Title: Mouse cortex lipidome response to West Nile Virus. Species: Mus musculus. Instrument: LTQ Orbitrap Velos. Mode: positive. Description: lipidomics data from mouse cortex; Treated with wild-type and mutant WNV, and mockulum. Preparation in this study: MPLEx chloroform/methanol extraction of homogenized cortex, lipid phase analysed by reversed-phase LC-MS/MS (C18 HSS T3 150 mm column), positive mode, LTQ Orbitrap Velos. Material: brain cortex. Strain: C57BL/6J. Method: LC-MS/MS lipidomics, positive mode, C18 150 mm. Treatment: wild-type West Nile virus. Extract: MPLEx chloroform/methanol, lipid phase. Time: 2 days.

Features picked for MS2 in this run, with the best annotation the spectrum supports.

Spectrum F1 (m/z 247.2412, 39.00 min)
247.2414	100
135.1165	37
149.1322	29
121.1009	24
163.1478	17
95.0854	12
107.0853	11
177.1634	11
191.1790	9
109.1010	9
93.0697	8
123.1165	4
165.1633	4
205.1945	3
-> The ion is C18H31+.
Annotated peaks: 247.2414 precursor; 205.1945 C15H25+ (C3H6 lost); 191.1790 C14H23+ (C4H8 lost); 177.1634 C13H21+ (C5H10 lost); 165.1633 C12H21+ (C6H10 lost); 163.1478 C12H19+ (C6H12 lost); 149.1322 C11H17+ (C7H14 lost); 135.1165 C10H15+; 123.1165 C9H15+; 121.1009 C9H13+; 109.1010 C8H13+; 107.0853 C8H11+; 95.0854 C7H11+; 93.0697 C7H9+

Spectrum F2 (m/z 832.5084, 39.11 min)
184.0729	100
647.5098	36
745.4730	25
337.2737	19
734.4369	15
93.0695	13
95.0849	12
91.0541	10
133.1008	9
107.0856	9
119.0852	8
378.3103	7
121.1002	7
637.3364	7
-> Likely formula C46H74NO10P ([M+H]+, ion C46H75NO10P+). Likely class: Glycerophospholipids.
Annotated peaks: 734.4369 C40H65NO9P+ (C6H10O lost); 337.2737 C21H37O3+; 184.0729 C5H15NO4P+; 133.1008 C10H13+; 121.1002 C9H13+; 119.0852 C9H11+; 107.0856 C8H11+; 95.0849 C7H11+; 93.0695 C7H9+; 91.0541 C7H7+

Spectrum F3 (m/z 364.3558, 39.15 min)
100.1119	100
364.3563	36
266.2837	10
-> The ion is C24H46NO+.
Annotated peaks: 364.3563 precursor; 266.2837 C18H36N+ (C6H10O lost); 100.1119 C6H14N+

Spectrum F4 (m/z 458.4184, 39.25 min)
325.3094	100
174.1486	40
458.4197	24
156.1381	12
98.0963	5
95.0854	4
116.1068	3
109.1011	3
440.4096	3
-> Likely formula C27H55NO4 ([M+H]+, ion C27H56NO4+). Likely class: Fatty Acyls.
Annotated peaks: 458.4197 precursor; 325.3094 C21H41O2+; 174.1486 C9H20NO2+; 156.1381 C9H18NO+; 98.0963 C6H12N+
Chance of each structure for C27H55NO4 [M+H]+: CCCCCCCCCCCCCCCCCC(=O)OC(C)CN(CC(C)O)CC(C)O (in silico), p=0.10; none of these, p=0.90

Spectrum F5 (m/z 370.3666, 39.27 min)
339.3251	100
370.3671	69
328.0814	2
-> The ion is C23H48NO2+.
Annotated peaks: 370.3671 precursor; 339.3251 C22H43O2+ (CH5N lost)

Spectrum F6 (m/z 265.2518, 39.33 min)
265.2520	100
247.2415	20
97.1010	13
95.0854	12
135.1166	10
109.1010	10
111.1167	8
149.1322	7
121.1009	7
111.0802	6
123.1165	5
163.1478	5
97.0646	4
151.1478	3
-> The ion is C18H33O+. Likely class: Fatty Acyls.
Annotated peaks: 265.2520 precursor; 247.2415 C18H31+ (H2O lost); 163.1478 C12H19+; 151.1478 C11H19+; 149.1322 C11H17+; 135.1166 C10H15+; 123.1165 C9H15+; 121.1009 C9H13+; 111.1167 C8H15+; 111.0802 C7H11O+; 109.1010 C8H13+; 97.1010 C7H13+; 97.0646 C6H9O+; 95.0854 C7H11+

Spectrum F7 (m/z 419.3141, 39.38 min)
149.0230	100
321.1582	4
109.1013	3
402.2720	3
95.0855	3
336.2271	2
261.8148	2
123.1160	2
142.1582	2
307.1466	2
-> The ion is C26H43O4+. Likely class: Benzene and substituted derivatives.
Annotated peaks: 149.0230 C8H5O3+
Chance of each structure for C26H42O4 [M+H]+: Diisononyl phthalate, CC(C)CCCCCCOC(=O)c1ccccc1C(=O)OCCCCCCC(C)C, p=0.09; Octyl decyl phthalate, CCCCCCCCCCOC(=O)c1ccccc1C(=O)OCCCCCCCC, p=0.06; 1-O-dodecyl 2-O-(4-methylpentyl) benzene-1,2-dicarboxylate, CCCCCCCCCCCCOC(=O)c1ccccc1C(=O)OCCCC(C)C, p=0.04; Dinonyl phthalate, CCCCCCCCCOC(=O)c1ccccc1C(=O)OCCCCCCCCC, p=0.04; Di(2-nonyl) phthalate, CCCCCCCC(C)OC(=O)c1ccccc1C(=O)OC(C)CCCCCCC, p=0.03; none of these, p=0.74

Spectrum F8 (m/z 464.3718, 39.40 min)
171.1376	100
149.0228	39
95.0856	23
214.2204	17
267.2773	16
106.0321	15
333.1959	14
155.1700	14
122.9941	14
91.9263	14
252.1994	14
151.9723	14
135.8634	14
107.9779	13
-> The ion is C28H50NO4+.
Annotated peaks: 171.1376 C10H19O2+; 149.0228 C8H5O3+; 95.0856 C7H11+

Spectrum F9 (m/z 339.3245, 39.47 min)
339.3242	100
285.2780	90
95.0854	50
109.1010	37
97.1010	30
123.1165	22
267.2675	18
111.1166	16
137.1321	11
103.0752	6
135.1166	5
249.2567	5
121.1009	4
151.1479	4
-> The ion is C22H43O2+.
Annotated peaks: 339.3242 precursor; 285.2780 C18H37O2+ (C4H6 lost); 267.2675 C18H35O+ (C4H8O lost); 249.2567 C18H33+ (C4H10O2 lost); 151.1479 C11H19+; 137.1321 C10H17+; 135.1166 C10H15+; 123.1165 C9H15+; 121.1009 C9H13+; 111.1166 C8H15+; 109.1010 C8H13+; 103.0752 C5H11O2+; 97.1010 C7H13+; 95.0854 C7H11+

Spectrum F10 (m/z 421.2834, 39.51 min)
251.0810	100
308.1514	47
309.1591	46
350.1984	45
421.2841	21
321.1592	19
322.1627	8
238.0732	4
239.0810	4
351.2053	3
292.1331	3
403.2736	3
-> Likely formula C27H36N2O2 ([M+H]+, ion C27H37N2O2+). Likely class: Anthracenes.
Annotated peaks: 421.2841 precursor; 350.1984 C22H26N2O2+•; 321.1592 C20H21N2O2+; 309.1591 C19H21N2O2+; 308.1514 C19H20N2O2+•; 251.0810 C15H11N2O2+
Chance of each structure for C27H36N2O2 [M+H]+: 1-(2-ethylhexylamino)-4-(pentylamino)anthracene-9,10-dione, CCCCCNc1ccc(NCC(CC)CCCC)c2c1C(=O)c1ccccc1C2=O, p=0.10; CCCCCCCCNc1ccc(NCCCCC)c2c1C(=O)c1ccccc1C2=O (in silico), p=0.09; CCCCC(CC)CNc1ccc(NCCC(C)C)c2c1C(=O)c1ccccc1C2=O, p=0.09; none of these, p=0.72

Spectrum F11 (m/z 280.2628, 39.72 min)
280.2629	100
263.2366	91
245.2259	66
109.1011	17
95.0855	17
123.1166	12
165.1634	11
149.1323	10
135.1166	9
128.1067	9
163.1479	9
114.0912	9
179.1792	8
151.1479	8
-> The ion is C18H34NO+.
Annotated peaks: 280.2629 precursor; 263.2366 C18H31O+ (NH3 lost); 245.2259 C18H29+ (H2O + NH3 lost); 179.1792 C13H23+; 165.1634 C12H21+; 163.1479 C12H19+; 151.1479 C11H19+; 149.1323 C11H17+; 135.1166 C10H15+; 128.1067 C7H14NO+; 123.1166 C9H15+; 114.0912 C6H12NO+; 109.1011 C8H13+; 95.0855 C7H11+

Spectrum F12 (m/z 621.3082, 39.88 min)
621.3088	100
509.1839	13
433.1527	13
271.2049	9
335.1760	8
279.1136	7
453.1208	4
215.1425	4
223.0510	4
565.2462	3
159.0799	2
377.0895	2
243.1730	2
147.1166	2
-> Likely formula C33H50O7P2 ([M+H]+, ion C33H51O7P2+). Likely class: Benzene and substituted derivatives.
Annotated peaks: 621.3088 precursor; 565.2462 C29H43O7P2+ (C4H8 lost); 509.1839 C25H35O7P2+; 453.1208 C21H27O7P2+; 433.1527 C19H31O7P2+; 377.0895 C15H23O7P2+; 335.1760 C19H28O3P+; 279.1136 C15H20O3P+; 271.2049 C19H27O+; 243.1730 C17H23O+; 223.0510 C11H12O3P+; 215.1425 C15H19O+; 159.0799 C11H11O+; 147.1166 C11H15+
Chance of each structure for C33H50O7P2 [M+H]+: CC(C)(C)c1ccc(OP2OCC3(CO2)COP(=O)(Oc2ccc(C(C)(C)C)cc2C(C)(C)C)OC3)c(C(C)(C)C)c1, p=0.30; CC(C)(C)c1ccc(OP2(=O)OCC3(CO2)COP(=O)(c2ccc(C(C)(C)C)cc2C(C)(C)C)OC3)c(C(C)(C)C)c1 (in silico), p=0.04; none of these, p=0.66
